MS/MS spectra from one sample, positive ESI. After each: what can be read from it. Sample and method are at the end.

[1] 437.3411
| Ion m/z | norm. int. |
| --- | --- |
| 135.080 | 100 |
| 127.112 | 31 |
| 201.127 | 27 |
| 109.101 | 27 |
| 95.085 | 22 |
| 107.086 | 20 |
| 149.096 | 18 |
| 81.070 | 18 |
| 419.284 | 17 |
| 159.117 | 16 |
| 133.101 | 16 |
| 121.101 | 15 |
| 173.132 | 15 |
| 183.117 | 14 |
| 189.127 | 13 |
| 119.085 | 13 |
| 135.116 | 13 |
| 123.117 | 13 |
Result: Ion formula C30H45O2+; adduct and structure open. Confidence 1.00. Eluted at 6.3 min.
Fragment ions: 81.070 C6H9+; 95.085 C7H11+; 107.086 C8H11+; 109.101 C8H13+; 119.085 C9H11+; 123.117 C9H15+; 127.112 C8H15O+; 133.101 C10H13+; 135.080 C9H11O+; 135.116 C10H15+; 149.096 C10H13O+; 159.117 C12H15+; 173.132 C13H17+; 183.117 C14H15+; 189.127 C13H17O+; 201.127 C14H17O+

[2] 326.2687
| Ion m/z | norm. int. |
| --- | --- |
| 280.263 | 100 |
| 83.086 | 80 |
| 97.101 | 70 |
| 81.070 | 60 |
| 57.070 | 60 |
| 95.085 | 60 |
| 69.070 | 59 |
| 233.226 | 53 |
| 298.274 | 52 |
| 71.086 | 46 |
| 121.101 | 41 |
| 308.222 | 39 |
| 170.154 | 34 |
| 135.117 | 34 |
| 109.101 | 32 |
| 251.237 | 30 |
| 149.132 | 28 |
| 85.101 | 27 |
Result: Ion formula C19H36NO3+; adduct and structure open. Class: Carboxylic acids and derivatives. Confidence 1.00. Eluted at 6.3 min.
Fragment ions: 57.070 C4H9+; 69.070 C5H9+; 71.086 C5H11+; 81.070 C6H9+; 83.086 C6H11+; 85.101 C6H13+; 95.085 C7H11+; 97.101 C7H13+; 109.101 C8H13+; 135.117 C10H15+; 149.132 C11H17+; 170.154 C10H20NO+; 233.226 C17H29+ (C2H7NO3 lost); 251.237 C17H31O+ (C2H5NO2 lost); 280.263 C18H34NO+ (CH2O2 lost); 298.274 C18H36NO2+ (CO lost)

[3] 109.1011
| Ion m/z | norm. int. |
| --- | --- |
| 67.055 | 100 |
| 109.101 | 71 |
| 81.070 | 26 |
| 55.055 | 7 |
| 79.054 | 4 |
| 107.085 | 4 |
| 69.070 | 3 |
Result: Ion formula C8H13+; adduct and structure open. Confidence 1.00. Eluted at 6.3 min.
Fragment ions: 55.055 C4H7+ (C4H6 lost); 67.055 C5H7+ (C3H6 lost); 79.054 C6H7+ (C2H6 lost); 81.070 C6H9+ (C2H4 lost); 109.101 C8H13+ precursor

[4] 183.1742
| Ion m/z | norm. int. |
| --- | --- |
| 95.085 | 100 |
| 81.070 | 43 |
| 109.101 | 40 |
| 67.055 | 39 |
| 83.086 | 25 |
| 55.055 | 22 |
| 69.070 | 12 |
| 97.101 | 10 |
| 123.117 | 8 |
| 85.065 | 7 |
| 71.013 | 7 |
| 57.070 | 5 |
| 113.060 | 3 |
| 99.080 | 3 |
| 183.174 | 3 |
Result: C12H23O+; most likely C12H22O as [M+H]+. No structure assigned. Confidence 0.70. Eluted at 6.3 min.
Fragment ions: 55.055 C4H7+; 57.070 C4H9+; 67.055 C5H7+; 69.070 C5H9+; 81.070 C6H9+; 83.086 C6H11+; 85.065 C5H9O+ (C7H14 lost); 95.085 C7H11+ (C5H12O lost); 97.101 C7H13+ (C5H10O lost); 109.101 C8H13+ (C4H10O lost); 123.117 C9H15+ (C3H8O lost); 183.174 C12H23O+ precursor

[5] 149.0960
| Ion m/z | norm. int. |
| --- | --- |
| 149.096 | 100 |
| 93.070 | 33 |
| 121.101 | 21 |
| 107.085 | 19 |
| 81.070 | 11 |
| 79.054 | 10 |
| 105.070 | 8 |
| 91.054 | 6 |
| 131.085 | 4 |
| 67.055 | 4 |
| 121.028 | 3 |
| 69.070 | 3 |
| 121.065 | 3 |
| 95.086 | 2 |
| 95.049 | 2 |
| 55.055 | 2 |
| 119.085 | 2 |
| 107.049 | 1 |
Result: Ion formula C10H13O+; adduct and structure open. Confidence 1.00. Possibly an in-source product of scan 1. Eluted at 6.4 min.
Fragment ions: 55.055 C4H7+ (C6H6O lost); 67.055 C5H7+ (C5H6O lost); 69.070 C5H9+ (C5H4O lost); 79.054 C6H7+ (C4H6O lost); 81.070 C6H9+ (C4H4O lost); 91.054 C7H7+ (C3H6O lost); 93.070 C7H9+ (C3H4O lost); 95.049 C6H7O+ (C4H6 lost); 95.086 C7H11+ (C3H2O lost); 105.070 C8H9+ (C2H4O lost); 107.049 C7H7O+ (C3H6 lost); 107.085 C8H11+ (C2H2O lost); 119.085 C9H11+ (CH2O lost); 121.065 C8H9O+ (C2H4 lost); 131.085 C10H11+ (H2O lost); 149.096 C10H13O+ precursor

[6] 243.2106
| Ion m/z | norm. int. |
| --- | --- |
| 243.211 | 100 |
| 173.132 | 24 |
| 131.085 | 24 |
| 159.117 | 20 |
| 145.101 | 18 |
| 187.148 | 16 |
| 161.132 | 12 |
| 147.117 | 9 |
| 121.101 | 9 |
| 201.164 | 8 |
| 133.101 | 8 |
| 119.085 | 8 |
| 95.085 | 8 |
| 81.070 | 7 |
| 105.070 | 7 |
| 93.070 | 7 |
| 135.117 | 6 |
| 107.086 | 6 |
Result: Ion formula C18H27+; adduct and structure open. Confidence 1.00. Eluted at 6.4 min.
Fragment ions: 81.070 C6H9+; 93.070 C7H9+; 95.085 C7H11+; 105.070 C8H9+; 107.086 C8H11+; 119.085 C9H11+; 131.085 C10H11+; 133.101 C10H13+; 135.117 C10H15+; 145.101 C11H13+ (C7H14 lost); 147.117 C11H15+ (C7H12 lost); 159.117 C12H15+ (C6H12 lost); 161.132 C12H17+ (C6H10 lost); 173.132 C13H17+ (C5H10 lost); 187.148 C14H19+ (C4H8 lost); 201.164 C15H21+ (C3H6 lost); 243.211 C18H27+ precursor

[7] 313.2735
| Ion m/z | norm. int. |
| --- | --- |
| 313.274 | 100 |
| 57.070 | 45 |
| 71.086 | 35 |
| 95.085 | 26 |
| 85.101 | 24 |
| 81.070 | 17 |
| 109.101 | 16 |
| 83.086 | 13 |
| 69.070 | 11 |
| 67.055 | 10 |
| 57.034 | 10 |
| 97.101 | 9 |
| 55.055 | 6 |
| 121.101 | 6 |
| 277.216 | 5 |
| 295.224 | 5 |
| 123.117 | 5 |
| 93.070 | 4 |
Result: Ion formula C19H37O3+; adduct and structure open. Class: Glycerolipids. Confidence 1.00. Eluted at 6.4 min.
Fragment ions: 55.055 C4H7+; 57.034 C3H5O+; 57.070 C4H9+; 67.055 C5H7+; 69.070 C5H9+; 71.086 C5H11+; 81.070 C6H9+; 83.086 C6H11+; 85.101 C6H13+; 93.070 C7H9+; 95.085 C7H11+; 97.101 C7H13+; 109.101 C8H13+; 123.117 C9H15+; 313.274 C19H37O3+ precursor

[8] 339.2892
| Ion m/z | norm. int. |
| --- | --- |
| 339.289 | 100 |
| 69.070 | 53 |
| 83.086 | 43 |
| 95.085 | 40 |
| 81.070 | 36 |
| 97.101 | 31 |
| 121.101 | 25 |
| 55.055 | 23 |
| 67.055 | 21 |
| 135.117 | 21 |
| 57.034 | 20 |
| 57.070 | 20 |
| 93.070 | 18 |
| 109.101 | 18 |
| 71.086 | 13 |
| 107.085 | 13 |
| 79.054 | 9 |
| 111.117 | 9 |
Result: C21H39O3+; most likely C21H40O4 as [M+H-H2O]+. No structure assigned. Class: Glycerolipids. Confidence 0.98. Eluted at 6.4 min.
Fragment ions: 55.055 C4H7+; 57.034 C3H5O+; 57.070 C4H9+; 67.055 C5H7+; 69.070 C5H9+; 71.086 C5H11+; 79.054 C6H7+; 81.070 C6H9+; 83.086 C6H11+; 93.070 C7H9+; 95.085 C7H11+; 97.101 C7H13+; 107.085 C8H11+; 109.101 C8H13+; 111.117 C8H15+; 135.117 C10H15+; 339.289 C21H39O3+ precursor

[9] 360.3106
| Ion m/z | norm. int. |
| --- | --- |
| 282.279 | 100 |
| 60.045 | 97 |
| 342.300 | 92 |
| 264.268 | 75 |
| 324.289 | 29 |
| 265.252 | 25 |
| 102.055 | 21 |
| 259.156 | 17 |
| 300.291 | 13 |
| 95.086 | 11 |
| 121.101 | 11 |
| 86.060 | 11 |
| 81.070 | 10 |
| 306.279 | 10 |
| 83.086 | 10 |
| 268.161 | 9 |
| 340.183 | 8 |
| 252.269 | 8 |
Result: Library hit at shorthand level: Cer 20:0;O3 | C20H41NO4 | [M+H]+. Only the total of carbons and double bonds is known. Belongs to ceramide. Eluted at 6.4 min.
Fragment ions: 60.045 C2H6NO+; 81.070 C6H9+; 83.086 C6H11+; 86.060 C4H8NO+; 95.086 C7H11+; 102.055 C4H8NO2+; 252.269 C17H34N+; 264.268 C18H34N+ (C2H8O4 lost); 265.252 C18H33O+ (C2H9NO3 lost); 282.279 C18H36NO+ (C2H6O3 lost); 306.279 C20H36NO+ (3 H2O lost); 324.289 C20H38NO2+ (2 H2O lost); 342.300 C20H40NO3+ (H2O lost)

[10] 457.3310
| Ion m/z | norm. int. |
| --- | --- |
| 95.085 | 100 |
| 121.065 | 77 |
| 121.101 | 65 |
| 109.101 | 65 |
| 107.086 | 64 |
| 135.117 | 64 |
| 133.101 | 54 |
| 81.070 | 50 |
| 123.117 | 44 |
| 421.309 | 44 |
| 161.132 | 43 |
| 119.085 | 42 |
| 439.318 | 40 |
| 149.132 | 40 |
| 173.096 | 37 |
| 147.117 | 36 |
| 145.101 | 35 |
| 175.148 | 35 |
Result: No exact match. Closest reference: a known compound, CC(=CCCC(C)C1CCC2(C)C3=CCC4C(C)(C)C(=O)CCC4(C)C3CCC12C)C(=O)O ([M+H]+ 455.3520), shifted by +1.9793 (+O -CH2). That gives C29H44O4 ([M+H]+). The formula is firmer than the structure. Eluted at 6.4 min.
Fragment ions: 81.070 C6H9+; 95.085 C7H11+; 107.086 C8H11+; 109.101 C8H13+; 119.085 C9H11+; 121.065 C8H9O+; 123.117 C9H15+; 133.101 C10H13+; 135.117 C10H15+; 145.101 C11H13+; 147.117 C11H15+; 149.132 C11H17+; 161.132 C12H17+; 173.096 C12H13O+; 175.148 C13H19+

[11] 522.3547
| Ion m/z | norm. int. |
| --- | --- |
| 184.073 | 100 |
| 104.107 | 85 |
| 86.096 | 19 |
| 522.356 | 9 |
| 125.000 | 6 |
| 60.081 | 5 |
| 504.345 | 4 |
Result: Level 3: LPC 18:1 | C26H52NO7P | [M+H]+. Eluted at 6.4 min.
Fragment ions: 60.081 C3H10N+; 86.096 C5H12N+; 104.107 C5H14NO+; 125.000 C2H6O4P+; 184.073 C5H15NO4P+; 522.356 C26H53NO7P+ precursor

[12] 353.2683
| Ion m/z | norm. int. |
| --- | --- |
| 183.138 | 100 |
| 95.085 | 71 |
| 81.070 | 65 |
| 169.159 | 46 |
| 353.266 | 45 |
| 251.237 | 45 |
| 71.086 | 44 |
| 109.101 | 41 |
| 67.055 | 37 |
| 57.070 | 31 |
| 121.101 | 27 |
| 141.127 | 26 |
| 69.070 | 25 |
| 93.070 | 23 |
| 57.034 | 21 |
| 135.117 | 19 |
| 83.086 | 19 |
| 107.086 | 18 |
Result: Ion formula C21H37O4+; adduct and structure open. Confidence 1.00. Eluted at 6.5 min.
Fragment ions: 57.034 C3H5O+; 57.070 C4H9+; 67.055 C5H7+; 69.070 C5H9+; 71.086 C5H11+; 81.070 C6H9+; 83.086 C6H11+; 93.070 C7H9+; 95.085 C7H11+; 107.086 C8H11+; 109.101 C8H13+; 135.117 C10H15+; 141.127 C9H17O+; 169.159 C11H21O+; 183.138 C11H19O2+; 251.237 C17H31O+; 353.266 C21H37O4+ precursor

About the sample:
Source given for the study: environmental samples
Instrument: Q Exactive
Preparation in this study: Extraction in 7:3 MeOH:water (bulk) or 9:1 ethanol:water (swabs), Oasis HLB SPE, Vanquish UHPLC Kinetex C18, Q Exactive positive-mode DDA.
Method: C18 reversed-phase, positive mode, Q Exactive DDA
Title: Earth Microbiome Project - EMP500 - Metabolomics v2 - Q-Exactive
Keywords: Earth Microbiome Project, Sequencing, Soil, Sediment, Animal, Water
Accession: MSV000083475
